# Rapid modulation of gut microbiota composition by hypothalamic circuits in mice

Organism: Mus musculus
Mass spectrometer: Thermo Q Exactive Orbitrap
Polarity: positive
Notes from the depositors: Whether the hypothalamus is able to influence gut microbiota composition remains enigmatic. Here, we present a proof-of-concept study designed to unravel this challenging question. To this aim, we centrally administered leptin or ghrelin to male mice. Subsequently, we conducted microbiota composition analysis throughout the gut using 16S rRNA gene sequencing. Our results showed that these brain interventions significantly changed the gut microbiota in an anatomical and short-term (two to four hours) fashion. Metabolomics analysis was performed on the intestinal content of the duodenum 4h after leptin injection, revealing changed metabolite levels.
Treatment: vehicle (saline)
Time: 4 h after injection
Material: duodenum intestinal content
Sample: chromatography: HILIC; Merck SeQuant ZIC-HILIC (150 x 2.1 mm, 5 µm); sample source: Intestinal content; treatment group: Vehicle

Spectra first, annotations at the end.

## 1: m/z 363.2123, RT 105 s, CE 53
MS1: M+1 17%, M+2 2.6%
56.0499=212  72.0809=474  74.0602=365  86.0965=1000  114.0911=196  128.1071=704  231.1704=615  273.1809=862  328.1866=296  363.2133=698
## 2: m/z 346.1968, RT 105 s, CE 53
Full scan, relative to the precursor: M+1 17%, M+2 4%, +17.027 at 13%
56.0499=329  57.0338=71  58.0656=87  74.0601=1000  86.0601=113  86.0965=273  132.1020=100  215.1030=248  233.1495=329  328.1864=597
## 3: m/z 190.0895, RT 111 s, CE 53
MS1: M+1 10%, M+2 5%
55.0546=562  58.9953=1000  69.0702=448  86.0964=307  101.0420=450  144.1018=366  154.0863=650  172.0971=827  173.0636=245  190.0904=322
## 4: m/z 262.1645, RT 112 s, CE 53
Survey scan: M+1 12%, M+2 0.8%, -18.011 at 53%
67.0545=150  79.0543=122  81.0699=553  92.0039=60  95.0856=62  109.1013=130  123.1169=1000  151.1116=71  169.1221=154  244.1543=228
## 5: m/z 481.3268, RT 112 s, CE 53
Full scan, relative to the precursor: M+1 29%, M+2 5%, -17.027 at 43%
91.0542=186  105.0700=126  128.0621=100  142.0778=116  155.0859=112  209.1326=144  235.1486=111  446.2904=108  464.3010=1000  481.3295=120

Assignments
1 (363.2123): Formula only (level 4): C16H30N2O7, [M+H]+.
2 (346.1968): Fragment formulas: 328.1864 C15H26N3O5+, 74.0601 C3H8NO+. Ion C15H28N3O6+, likely [M+H]+ of C15H27N3O6; structure open. Class: Carboxylic acids and derivatives.
3 (190.0895): Ion formula C8H16NO2S+; adduct and structure open. Class: Carboxylic acids and derivatives.
4 (262.1645): Ion C12H24NO5+, likely [M+H]+ of C12H23NO5; structure open. Class: Carboxylic acids and derivatives.
5 (481.3268): Peaks explained: 464.3010 C26H42NO6+, 235.1486 C18H19+, 209.1326 C16H17+, 155.0859 C12H11+, 105.0700 C8H9+, 91.0542 C7H7+. Ion C26H45N2O6+, likely [M+NH4]+ of C26H41NO6; structure open.
Possible structures for C26H41NO6 [M+NH4]+ (probability): 7-oxo-glycodeoxycholate, CC(CCC(=O)NCC(=O)O)C1CCC2C3C(=O)CC4CC(O)CCC4(C)C3CC(O)C12C (12%); not listed (88%)
